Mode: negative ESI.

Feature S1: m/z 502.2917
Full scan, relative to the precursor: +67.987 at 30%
305.250; 100,
442.970; 47,
290.983; 39,
327.254; 32,
294.998; 32,
311.030; 32,
152.996; 29 "C3H6O5P-",
392.994; 28,
289.053; 27,
319.012; 24,
296.977; 23,
485.062; 21,
343.989; 16,
436.835; 15,
196.038; 11 "C5H11NO5P-",
299.013; 11,
140.008; 11,
355.986; 10,
423.079; 9,
423.002; 8,
345.995; 7,
292.964; 7,
280.999; 5,
164.184; 4,
305.309; 4,
289.186; 4,
240.985; 4,
297.023; 3,
466.655; 3,
211.244; 3,
484.563; 3,
284.786; 3,
358.212; 3
ID: Fragments are those of a lysophosphatidylethanolamine. Mass fits LPE 20:3, C25H46NO7P, as [M-H]-. RT = 341 s Energy setting: 20.

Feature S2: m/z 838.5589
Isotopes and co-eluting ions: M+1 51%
778.541; 100,
255.233; 54 "C16H31O2-",
838.556; 26 "C46H81NO10P- (precursor)",
678.469; 21 "C35H69NO9P- (C11H12O lost)",
315.232; 17 "C21H31O2-",
313.006; 11,
303.234; 10,
435.000; 10,
307.265; 10,
555.972; 9,
610.998; 9,
431.009; 9,
566.995; 9,
650.434; 9,
820.016; 8,
329.247; 8 "C22H33O2-",
651.449; 8,
204.990; 8 "C6H6O6P-",
614.990; 8,
111.078; 8,
739.081; 8,
349.008; 8,
655.051; 8,
552.977; 8,
360.423; 8,
699.058; 7,
819.072; 7,
674.996; 7,
532.991; 7,
758.955; 6,
758.154; 6,
588.977; 6,
267.231; 6 "C17H31O2-",
130.064; 6,
331.262; 5 "C22H35O2-",
778.279; 5
ID: Level 3: PC 16:0_21:5 | C45H80NO8P | [M+HCOO]-. Double-bond positions are not determined. RT = 710 s Energy setting: 20.

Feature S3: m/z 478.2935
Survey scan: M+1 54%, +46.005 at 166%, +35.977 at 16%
281.247; 100 "C18H33O2- (C5H12NO5P lost)",
246.992; 17,
126.015; 15,
354.994; 15,
140.013; 14,
241.051; 14,
283.264; 14 "C18H35O2- (C5H10NO5P lost)",
379.004; 13,
112.987; 13 "C4HO4-",
255.078; 13 "C12H16O4P-",
180.906; 11,
411.004; 10,
214.994; 10,
435.273; 10,
417.968; 9,
244.986; 9,
194.114; 9,
227.809; 9,
298.984; 9,
374.981; 7,
290.980; 7,
277.009; 7,
240.991; 6,
418.987; 6,
155.001; 6,
255.194; 6,
125.126; 5,
332.993; 5,
295.792; 5,
335.007; 4,
459.376; 4,
295.036; 4
ID: [M-H]- of LPE 18:1, C23H46NO7P (rule-based lipid annotation). RT = 380 s Energy setting: 20.

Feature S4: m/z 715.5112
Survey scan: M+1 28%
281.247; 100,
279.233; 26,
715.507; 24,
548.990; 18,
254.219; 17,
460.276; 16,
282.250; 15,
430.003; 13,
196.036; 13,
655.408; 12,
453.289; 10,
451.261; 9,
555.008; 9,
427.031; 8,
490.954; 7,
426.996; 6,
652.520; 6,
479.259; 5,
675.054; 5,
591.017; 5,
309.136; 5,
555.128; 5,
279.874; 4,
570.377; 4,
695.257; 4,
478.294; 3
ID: No annotation. RT = 785 s Energy setting: 20.

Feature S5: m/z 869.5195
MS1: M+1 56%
869.509; 100 "C46H78O13P- (precursor)",
241.010; 78,
267.230; 77,
303.234; 74,
285.228; 56,
269.246; 52,
669.016; 52,
843.955; 52,
152.996; 50 "C3H6O5P-",
268.235; 46,
400.034; 43 "C19H13O8P-•",
101.024; 41 "C4H5O3-",
125.061; 40,
747.371; 36,
519.397; 36 "C32H56O3P-",
315.236; 36,
333.307; 32,
450.007; 31,
384.247; 31,
117.021; 31,
851.529; 31,
602.273; 30,
521.366; 30 "C27H53O9-",
477.040; 28,
512.003; 27,
396.018; 27,
318.991; 27,
533.528; 27 "C36H69O2-",
327.231; 26 "C22H31O2-",
188.901; 26,
663.599; 25,
633.345; 25,
559.301; 24 "C28H48O9P-",
456.998; 24,
363.034; 24 "C16H11O10-",
439.231; 24
ID: phosphatidylinositol; PI 17:1_20:4; C46H79O13P; [M-H]-. RT = 671 s Energy setting: 40.

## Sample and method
Acquired on: Agilent 6560 Ion Mobility
Sample metadata: method: negative mode, DDA, reversed phase lipidomics; run type: pooled QC; chromatography: Reversed phase; Thermo Hypersil GOLD aQ (100 x 2.1mm,1.9um); material: Kidney
Data set: Hypertonic stress promotes intracellular lipid accumulation via glutamine anaplerosis
